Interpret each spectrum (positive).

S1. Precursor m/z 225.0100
84.0809 114 C5H10N+
130.0866 51
137.0121 280 C4H6KN2O+ (C3H4OS lost)
146.9963 178 C5H4KN2O+ (C2H6OS lost)
155.0225 56 C4H8KN2O2+ (C3H2S lost)
165.0069 999 C5H6KN2O2+ (C2H4S lost)
166.0074 122
167.0042 105 C5H8KN2S+ (C2H2O2 lost)
183.0176 68
225.0101 53 precursor
Result: Likely formula C7H10N2O2S ([M+K]+, ion C7H10KN2O2S+). Likely class: Benzene and substituted derivatives. Estimated probability 0.98. Retention 0.3 min.
Candidates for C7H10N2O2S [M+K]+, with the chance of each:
- Mafenide, NCc1ccc(S(N)(=O)=O)cc1, p=33%
- 5-ethyl-5-methyl-2-sulfanylidene-1,3-diazinane-4,6-dione, CCC1(C)C(=O)NC(=S)NC1=O, p=3%
- not listed, p=64%

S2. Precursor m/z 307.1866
70.0655 148 C4H8N+
72.0811 271 C4H10N+
84.0809 470 C5H10N+
126.0916 321 C7H12NO+
159.1129 999 C7H15N2O2+
160.1160 157
187.1081 220 C8H15N2O3+
223.1442 729 C12H19N2O2+ (CH8O4 lost)
289.1758 159 C13H25N2O5+ (H2O lost)
307.1861 143 precursor
Result: Likely formula C13H26N2O6 ([M+H]+, ion C13H27N2O6+). Estimated probability 0.96. Retention 0.3 min.
Candidates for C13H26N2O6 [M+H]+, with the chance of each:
- CC(=O)NCCCCCNCC(=O)C(O)C(O)C(O)CO (in silico), p=22%
- not listed, p=78%

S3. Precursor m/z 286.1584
70.0655 87 C4H8N+
110.0966 104 C7H12N+
115.0868 224 C5H11N2O+
124.0760 171 C7H10NO+
125.0059 467 C6H5OS+
138.0917 186 C8H12NO+
147.0589 999 C5H11N2OS+
170.0636 265 C8H12NOS+
241.1006 224 C11H17N2O2S+ (C2H7N lost)
286.1585 295 precursor
Result: Likely formula C13H23N3O2S ([M+H]+, ion C13H24N3O2S+). Estimated probability 0.96. Retention 0.3 min.
Candidates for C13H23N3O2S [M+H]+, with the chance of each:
- CNC(C=O)NCCSCc1ccc(CN(C)C)o1, p=8%
- CN(C)Cc1ccc(CSCCNC(=O)N(C)C)o1 (in silico), p=6%
- not listed, p=86%

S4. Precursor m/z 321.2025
70.0654 145 C4H8N+
84.0809 696 C5H10N+
86.0965 483 C5H12N+
132.1022 284 C6H14NO2+
138.0916 128 C8H12NO+
140.1073 325 C8H14NO+
237.1598 999 C13H21N2O2+ (CH8O4 lost)
267.1704 161 C14H23N2O3+ (3 H2O lost)
303.1917 207 C14H27N2O5+ (H2O lost)
321.2022 160 precursor
Result: Likely formula C14H28N2O6 ([M+H]+, ion C14H29N2O6+). Estimated probability 0.95. Retention 0.4 min.
Candidates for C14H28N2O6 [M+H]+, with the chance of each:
- CCC(=O)NCCCCCNCC(=O)C(O)C(O)C(O)CO (in silico), p=20%
- not listed, p=80%

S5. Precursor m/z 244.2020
70.0654 156 C4H8N+
72.0811 139 C4H10N+
84.0809 163 C5H10N+
86.0965 182 C5H12N+
100.0758 999 C5H10NO+
114.0916 239 C6H12NO+
128.1073 140 C7H14NO+
198.1242 178
200.1287 185
244.2021 831 precursor
Result: Likely formula C12H25N3O2 ([M+H]+, ion C12H26N3O2+). Likely class: Carboxylic acids and derivatives. Estimated probability 0.93. Retention 0.4 min.
Candidates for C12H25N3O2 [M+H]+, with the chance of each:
- CCC(=O)NCCCCNCCCNC(C)=O (in silico), p=17%
- CCC(=O)NCCCNCCCCNC(C)=O (in silico), p=4%
- not listed, p=79%

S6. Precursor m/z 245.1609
70.0655 341 C4H8N+
72.0811 205 C4H10N+
84.0809 155
116.0708 156 C5H10NO2+
158.0925 290 C6H12N3O2+ (C4H9NO lost)
175.1193 263 C6H15N4O2+ (C4H6O lost)
186.1129 248 C9H16NO3+ (CH5N3 lost)
200.1288 168
228.1344 195 C10H18N3O3+ (NH3 lost)
245.1609 999 precursor
Result: C10H20N4O3, [M+H]+: C4:0 N-Acyl Arginine or an isomer (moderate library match). CCCC(=O)NC(CCCN=C(N)N)C(=O)O. Retention 0.4 min.

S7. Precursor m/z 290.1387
72.0811 40
84.0809 58 C5H10N+
86.0965 57 C5H12N+
136.0622 69
152.0569 86
228.1018 37
254.1177 147 C16H16NO2+ (2 H2O lost)
272.1283 999 C16H18NO3+ (H2O lost)
273.1317 189
290.1388 522 precursor
Result: Likely formula C16H19NO4 ([M+H]+, ion C16H20NO4+). Estimated probability 0.90. Retention 0.4 min.

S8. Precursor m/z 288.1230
72.0811 170 C4H10N+
86.0965 268 C5H12N+
100.0394 134 C4H6NO2+
118.0500 280 C4H8NO3+
127.0392 148 C6H7O3+
143.1182 166
213.0787 209 C13H11NO2+•
270.1125 999 C16H16NO3+ (H2O lost)
271.1158 222
288.1230 787 precursor
Result: Likely formula C16H17NO4 ([M+H]+, ion C16H18NO4+). Estimated probability 0.91. Retention 0.5 min.
Candidates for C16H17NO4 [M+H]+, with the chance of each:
- Noroxymorphone, O=C1CCC2(O)C3Cc4ccc(O)c5c4C2(CCN3)C1O5, p=47%
- Hamayne, OC1C=CC23c4cc5c(cc4CN(CC2O)C3C1)OCO5, p=5%
- not listed, p=48%

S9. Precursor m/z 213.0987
72.0811 152 C4H10N+
86.0966 67 C5H12N+
95.0492 207 C6H7O+
116.0707 185 C5H10NO2+ (C3H3N3O lost)
125.0059 161
133.0322 144
169.0610 67 C7H9N2O3+ (CH4N2 lost)
170.0639 84
170.0800 276 C6H10N4O2+•
185.1037 999 C7H13N4O2+ (CO lost)
Result: Likely formula C8H12N4O3 ([M+H]+, ion C8H13N4O3+). Likely class: Diazines. Estimated probability 0.94. Retention 0.6 min.
Candidates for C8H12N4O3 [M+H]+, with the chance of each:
- CN(C=O)c1c(N)n(C)c(=O)n(C)c1=O, p=49%
- not listed, p=51%

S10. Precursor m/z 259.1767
86.0601 176 C4H8NO+
86.0965 266 C5H12N+
101.0711 187 C4H9N2O+
129.0661 139 C5H9N2O2+
132.1022 285 C6H14NO2+
158.0925 282 C6H12N3O2+
175.1192 211 C6H15N4O2+ (C5H8O lost)
200.1285 190 C10H18NO3+ (CH5N3 lost)
242.1501 183 C11H20N3O3+ (NH3 lost)
259.1766 999 precursor
Result: Likely formula C11H22N4O3 ([M+H]+, ion C11H23N4O3+). Likely class: Carboxylic acids and derivatives. Estimated probability 0.93. Retention 0.8 min.

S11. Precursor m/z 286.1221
72.0447 100 C3H6NO+
88.0216 217 C3H6NS+
95.0492 30
115.0504 999 C4H7N2O2+
116.0167 68 C4H6NOS+
116.0344 31
116.0538 52
127.0215 122 C6H7OS+
159.0224 193 C5H7N2O2S+
241.0642 174 C10H13N2O3S+ (C2H7N lost)
Result: Best ion formula, uncertain: C12H20N3O3S+. Estimated probability 0.52. Retention 0.8 min.

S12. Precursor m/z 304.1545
159.1129 103
187.1081 35
199.0759 70 C13H11O2+
213.0913 80
242.1176 59 C15H16NO2+ (C2H6O2 lost)
243.1017 43
268.1333 45 C17H18NO2+ (2 H2O lost)
286.1439 999 C17H20NO3+ (H2O lost)
287.1473 186
304.1544 510 precursor
Result: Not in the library, but it fragments like Oxymorphone (CN1CCC23c4c5ccc(O)c4OC2C(=O)CCC3(O)C1C5) offset by +2.0157 = +H2. Formula C17H21NO4, [M+H]+. Probably two more hydrogens (a reduced form); the site is not known. The scaffold is a hypothesis. Retention 0.9 min.

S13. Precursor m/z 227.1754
86.0965 116 C5H12N+
114.0916 999 C6H12NO+
115.0948 68
116.0708 177 C5H10NO2+
Result: Ion formula C12H23N2O2+; adduct and structure open. Likely class: Carboxylic acids and derivatives. Estimated probability 1.00. Retention 1.1 min.

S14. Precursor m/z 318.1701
72.0811 367 C4H10N+
84.0809 153 C5H10N+
86.0965 210 C5H12N+
128.1072 140 C7H14NO+
143.1180 133
173.1287 266
201.1239 144
300.1595 999 C18H22NO3+ (H2O lost)
301.1622 225
318.1700 489 precursor
Result: Ion formula C18H24NO4+; adduct and structure open. Estimated probability 0.92. Retention 1.4 min.

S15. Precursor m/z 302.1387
56.0500 112 C3H6N+
86.0965 72 C5H12N+
187.0757 359 C12H11O2+
188.0792 47
197.0603 62 C13H9O2+
227.0941 185 C14H13NO2+•
229.0859 231 C14H13O3+ (C3H7NO lost)
284.1281 999 C17H18NO3+ (H2O lost)
285.1314 215
302.1387 781 precursor
Result: Ion formula C17H20NO4+; adduct and structure open. Likely class: Phenanthrenes and derivatives. Estimated probability 1.00. Retention 1.7 min.

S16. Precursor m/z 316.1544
72.0810 98 C4H10N+
86.0965 192 C5H12N+
87.0441 376 C4H7O2+
116.0708 333 C5H10NO2+
173.1289 192
241.1097 99
256.1324 140
298.1438 989 C18H20NO3+ (H2O lost)
299.1475 232
316.1542 999 precursor
Result: oxycodone, COc1ccc2c3c1OC1C(=O)CCC4(O)C(C2)N(C)CCC314 or a close isomer (C18H21NO4, [M+H]+). Estimated probability 0.92. Retention 1.8 min.
Candidates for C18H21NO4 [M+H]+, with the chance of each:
- oxycodone, COc1ccc2c3c1OC1C(=O)CCC4(O)C(C2)N(C)CCC314, p=44%
- CN1CCC23c4c5ccc(O)c4OC2C(=O)CCC3(O)C(C5)C1, p=10%
- CN1CCCC23c4c5ccc(O)c4OC2C(=O)CCC3(O)C1C5, p=5%
- CC1CN(C)C2Cc3ccc(O)c4c3C13C(O4)C(=O)CCC23O, p=5%
- not listed, p=36%

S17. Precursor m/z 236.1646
70.0655 35 C4H8N+
86.0965 41 C5H12N+
90.9767 32
94.0414 81 C6H6O+•
125.0060 30
163.0538 70
201.1126 44
213.9226 30
218.1541 66 C14H20NO+ (H2O lost)
236.1645 999 precursor
Result: Ion formula C14H22NO2+; adduct and structure open. Estimated probability 0.94. Retention 2.1 min.

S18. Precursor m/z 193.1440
57.0340 63 C3H5O+
59.0496 999 C3H7O+
60.0529 33
117.0912 40 C6H13O2+ (C3H8O2 lost)
135.0443 25
135.0806 28
141.9707 27
142.0945 35
170.9732 56
Result: Likely formula C9H20O4 ([M+H]+, ion C9H21O4+). Likely class: Organooxygen compounds. Estimated probability 0.96. Retention 2.2 min.
Candidates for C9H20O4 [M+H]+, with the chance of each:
- 2-[2-(2-hydroxypropoxy)propoxy]propan-1-ol, CC(O)COC(C)COC(C)CO, p=34%
- 3-[3-(3-hydroxypropoxy)propoxy]propan-1-ol, OCCCOCCCOCCCO, p=28%
- 1-[2-(2-hydroxypropoxy)propoxy]propan-2-ol, CC(O)COCC(C)OCC(C)O, p=5%
- not listed, p=33%

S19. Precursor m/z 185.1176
81.0700 121 C6H9+
84.9598 97
85.0649 999 C5H9O+
107.0856 270 C8H11+ (C2H6O3 lost)
109.0649 408 C7H9O+ (C3H8O2 lost)
121.1014 192
125.0963 183 C8H13O+ (C2H4O2 lost)
131.0858 97
149.0963 162 C10H13O+ (2 H2O lost)
167.1068 261 C10H15O2+ (H2O lost)
Result: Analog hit: 6-[(2Z)-pent-2-en-1-yl]oxan-2-one | CCC=CCC1CCCC(=O)O1 | [M+H]+ | delta +15.9949 | +O. That gives C10H16O3 ([M+H]+). The formula is firmer than the structure. Retention 2.6 min.

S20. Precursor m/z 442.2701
70.0654 127 C4H8N+
72.0810 565 C4H10N+
84.0809 78 C5H10N+
86.0965 243 C5H12N+
107.0492 119 C7H7O+
205.1338 158 C12H17N2O+
206.1177 999 C12H16NO2+
207.1211 120
276.2072 87 C16H26N3O+
442.2702 359 precursor
Result: Likely formula C25H35N3O4 ([M+H]+, ion C25H36N3O4+). Likely class: Phenols. Estimated probability 0.92. Retention 2.6 min.
Candidates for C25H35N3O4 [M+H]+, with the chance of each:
- NCCCCN(CCCNC(=O)CCc1ccc(O)cc1)C(=O)CCc1ccc(O)cc1 (in silico), p=17%
- O=C(CCc1ccc(O)cc1)NCCCCNCCCNC(=O)CCc1ccc(O)cc1 (in silico), p=3%
- not listed, p=80%

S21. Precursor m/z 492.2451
70.0654 320 C4H8N+
72.0810 411 C4H10N+
74.0603 344 C3H8NO+
86.0965 314 C5H12N+
159.0916 171 C10H11N2+
159.1128 999 C7H15N2O2+
187.1080 300 C8H15N2O3+
188.0709 801 C11H10NO2+
205.0975 399 C11H13N2O2+
306.1448 473 C15H20N3O4+
Result: Likely formula C23H33N5O7 ([M+H]+, ion C23H34N5O7+). Estimated probability 0.98. Retention 2.7 min.
Candidates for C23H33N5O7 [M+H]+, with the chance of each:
- CC(C)C(NC(=O)C(N)CO)C(=O)NC(C(=O)NC(Cc1c[nH]c2ccccc12)C(=O)O)C(C)O (in silico), p=21%
- not listed, p=79%

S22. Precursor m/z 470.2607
84.0444 517 C4H6NO+
86.0965 189 C5H12N+
101.0710 999 C4H9N2O+
132.1022 170 C6H14NO2+
183.1131 621 C9H15N2O2+
197.1288 181 C10H17N2O2+
211.1079 241 C10H15N2O3+
242.1498 341 C11H20N3O3+
243.1339 314 C11H19N2O4+
339.1663 447 C15H23N4O5+
Result: Likely formula C21H35N5O7 ([M+H]+, ion C21H36N5O7+). Likely class: Polypeptides. Estimated probability 0.96. Retention 2.8 min.

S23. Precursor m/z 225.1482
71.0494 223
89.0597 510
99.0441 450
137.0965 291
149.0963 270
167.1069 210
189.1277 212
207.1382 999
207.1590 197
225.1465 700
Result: No confident match or formula. Retention 3.1 min.

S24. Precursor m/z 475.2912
70.0654 725 C4H8N+
71.0687 29
72.0810 124 C4H10N+
120.0809 238 C8H10N+
180.1021 56 C10H14NO2+
219.1492 98 C13H19N2O+
229.1546 999 C11H21N2O3+
230.1581 127
247.1440 28
307.1288 38
Result: Likely formula C25H38N4O5 ([M+H]+, ion C25H39N4O5+). Likely class: Polypeptides. Estimated probability 1.00. Retention 3.1 min.
Candidates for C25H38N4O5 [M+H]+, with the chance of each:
- CCC(C)C(NC(=O)C1CCCN1C(=O)C(Cc1ccccc1)NC(=O)C(N)C(C)C)C(=O)O (in silico), p=8%
- CC(C)CC(NC(=O)C1CCCN1C(=O)C(Cc1ccccc1)NC(=O)C(N)C(C)C)C(=O)O (in silico), p=7%
- not listed, p=85%

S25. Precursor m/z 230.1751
109.1013 81 C8H13+
111.0806 81 C7H11O+
119.0857 99 C9H11+
121.1014 288 C9H13+
137.0964 345 C9H13O+ (C3H11NO2 lost)
149.1326 228 C11H17+ (CH7NO3 lost)
177.1276 429 C12H17O+ (2 H2O + NH3 lost)
195.1384 999 C12H19O2+ (H2O + NH3 lost)
196.1417 158
213.1488 112 C12H21O3+ (NH3 lost)
Result: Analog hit: 2-((1S)-1-Hydroxypentyl)-4-methoxy-2,3-dihydropyran-6-one | CCCCC(O)C1CC(OC)=CC(=O)O1 | [M+NH4]+ | delta -1.9793 | +CH2 -O. That gives C12H20O3 ([M+NH4]+). The formula is firmer than the structure. Retention 3.6 min.

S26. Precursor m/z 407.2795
83.0858 358 C6H11+
125.0963 317 C8H13O+
213.1638 336 C16H21+
217.1439 308 C11H21O4+
307.2419 503 C23H31+
325.2527 320 C23H33O+ (CH6O4 lost)
353.2474 999 C24H33O2+ (3 H2O lost)
354.2508 399
371.2584 505 C24H35O3+ (2 H2O lost)
373.2220 387
Result: Ion formula C24H39O5+; adduct and structure open. Likely class: Steroids and steroid derivatives. Estimated probability 1.00. Retention 3.7 min.

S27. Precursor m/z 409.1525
170.0601 179 C11H8NO+
206.0370 450 C11H9ClNO+
208.0340 99
208.0606 89 C10H10NO4+
220.0524 250 C12H11ClNO+
238.0629 999 C12H13ClNO2+
239.0665 161
240.0598 184
248.0471 97 C13H11ClNO2+
294.0890 506 C15H17ClNO3+
Result: C20H25ClN2O5, seen as [M+H]+; assigned to amlodipine, CCOC(=O)C1=C(COCCN)NC(C)=C(C(=O)OC)C1c1ccccc1Cl. Estimated probability 0.99. Retention 3.7 min.
Candidates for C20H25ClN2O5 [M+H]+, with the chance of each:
- amlodipine, CCOC(=O)C1=C(COCCN)NC(C)=C(C(=O)OC)C1c1ccccc1Cl, p=99%
- not listed, p=1%

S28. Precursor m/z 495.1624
69.0338 111 C4H5O+
81.0336 119 C5H5O+
127.0356 367
133.0451 159 C9H6F+
153.0511 999
154.0545 89
168.0622 151 C9H8F2N+
453.1154 733 C18H19F2N6O4S+ (C3H6 lost)
454.1188 236
495.1623 695 precursor
Result: Likely formula C21H24F2N6O4S ([M+H]+, ion C21H25F2N6O4S+). Estimated probability 0.98. Retention 3.9 min.
Candidates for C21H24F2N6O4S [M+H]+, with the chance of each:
- CCCS(=O)c1nc(NC2CC2c2ccc(F)c(F)c2)c2nnn(C3CC(O)C(O)C3O)c2n1 (in silico), p=19%
- CCCSc1nc(NC2CC2c2ccc(F)c(F)c2)c2nnn(C3C(O)C(O)C(O)C3O)c2n1, p=6%
- not listed, p=75%

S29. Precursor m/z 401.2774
81.0700 52 C6H9+
93.0699 32 C7H9+
95.0493 31 C6H7O+
95.0856 39 C7H11+
99.0441 56 C5H7O2+
123.0805 32 C8H11O+
133.1016 39 C10H13+
149.0594 32 C9H9O2+
323.8636 33
401.2773 999 precursor
Result: Ion formula C22H38N2NaO3+; adduct and structure open. This ion alone may not settle the call. Estimated probability 0.91. Retention 3.9 min.

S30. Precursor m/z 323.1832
99.0440 93 C5H7O2+
111.0807 104 C7H11O+
123.0808 129 C8H11O+
135.0208 248
143.1070 86 C8H15O2+
153.0312 77
153.0910 103 C9H13O2+
199.1696 92 C12H23O2+
287.1647 82
323.1831 999 precursor
Result: Likely formula C16H28O5 ([M+Na]+, ion C16H28NaO5+). This ion alone may not settle the call. Estimated probability 0.90. Retention 4.1 min.

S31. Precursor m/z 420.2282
124.0761 27
130.0654 331 C9H8N+
131.0687 35
166.0864 667 C9H12NO2+
167.0897 71
180.1021 200 C10H14NO2+
291.1704 125 C16H23N2O3+
295.1441 999 C18H19N2O2+
296.1476 218
303.1707 63 C17H23N2O3+
Result: Best ion formula, uncertain: C25H30N3O3+. Estimated probability 0.61. Retention 4.2 min.

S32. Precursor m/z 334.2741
55.0548 23 C4H7+
80.0497 257 C5H6N+
83.0857 23 C6H11+
90.9766 26
93.0699 33 C7H9+
95.0855 27 C7H11+
97.0649 47 C6H9O+
101.0599 38 C5H9O2+
113.0598 23 C6H9O2+
334.2740 999 precursor
Result: Likely formula C21H36NO2 ([M]+, ion C21H36NO2+). Estimated probability 0.81. Retention 4.2 min.
Candidates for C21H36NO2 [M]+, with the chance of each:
- 16-pyridin-1-ium-1-ylhexadecanoic acid, O=C(O)CCCCCCCCCCCCCCC[n+]1ccccc1, p=31%
- not listed, p=69%

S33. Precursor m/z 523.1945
73.0287 209 C3H5O2+
81.0336 247 C5H5O+
99.0441 201 C5H7O2+
127.0356 418
133.0451 176 C9H6F+
153.0512 999
293.0665 215
335.1136 142
495.1873 168
523.1946 779 precursor
Result: Neutral formula C23H28F2N6O4S ([M+H]+); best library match Ticagrelor, SMILES c1(NC2CC2c2ccc(F)c(F)c2)nc(SCCC)nc2c1nnn2C1CC(OCCO)C(O)C1O. Compound class: Organoheterocyclic compounds > Triazolopyrimidines. Retention 4.6 min.

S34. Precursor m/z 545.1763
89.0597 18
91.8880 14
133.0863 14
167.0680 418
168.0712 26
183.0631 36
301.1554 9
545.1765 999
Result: C23H28F2N6O4S, seen as [M+Na]+; assigned to Ticagrelor, CCCSc1nc(NC2CC2c2ccc(F)c(F)c2)c2nnn(C3CC(OCCO)C(O)C3O)c2n1. Likely class: Thioethers. This ion alone may not settle the call. Estimated probability 0.93. Retention 4.7 min.

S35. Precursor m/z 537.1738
81.0337 155 C5H5O+
99.0442 113 C5H7O2+
127.0356 492
133.0451 194
151.0359 79
153.0512 999
154.0548 87
293.0667 149
295.0822 72
537.1741 397 precursor
Result: Likely formula C23H26F2N6O5S ([M+H]+, ion C23H27F2N6O5S+). Estimated probability 0.99. Retention 4.7 min.
Candidates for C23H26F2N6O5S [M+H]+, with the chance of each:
- CCCSc1nc(NC2CC2c2ccc(F)c(F)c2)c2nnn(C3CC(OCC(=O)O)C(O)C3O)c2n1 (in silico), p=8%
- CCCSc1nc(NC2CC2c2ccc(F)c(F)c2)c2nnn(C3CC(OC(=O)OC)C(O)C3O)c2n1 (in silico), p=3%
- not listed, p=89%

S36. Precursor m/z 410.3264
81.0700 73 C6H9+
84.0809 81
135.1170 96 C10H15+
149.1326 79 C11H17+
215.1794 106 C16H23+
221.1535 78 C14H21O2+
321.2576 72 C24H33+ (H11NO4 lost)
339.2684 153 C24H35O+ (H9NO3 lost)
357.2788 999 C24H37O2+ (2 H2O + NH3 lost)
358.2822 300
Result: Ion formula C24H44NO4+; adduct and structure open. Likely class: Steroids and steroid derivatives. Estimated probability 1.00. Retention 5.0 min.

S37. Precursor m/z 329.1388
90.9766 112
109.1013 109 C8H13+
119.0493 342 C8H7O+
135.0442 125 C8H7O2+
149.0598 594 C9H9O2+
163.0753 999 C10H11O2+
164.0787 139
277.2168 91
289.1540 145
295.2272 100
Result: Likely formula C19H20O5 ([M+H]+, ion C19H21O5+). Estimated probability 0.91. Retention 5.3 min.

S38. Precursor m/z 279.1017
81.0700 101 C6H9+
95.0855 96
167.0856 496 C13H11+
168.0888 100
195.0807 464 C14H11O+ (C4H4O2 lost)
223.0753 999 C15H11O2+ (C3H4O lost)
224.0787 157
233.0597 178 C16H9O2+ (C2H6O lost)
251.0702 584 C16H11O3+ (C2H4 lost)
252.0738 102
Result: Ion formula C18H15O3+; adduct and structure open. Estimated probability 1.00. Retention 5.4 min.
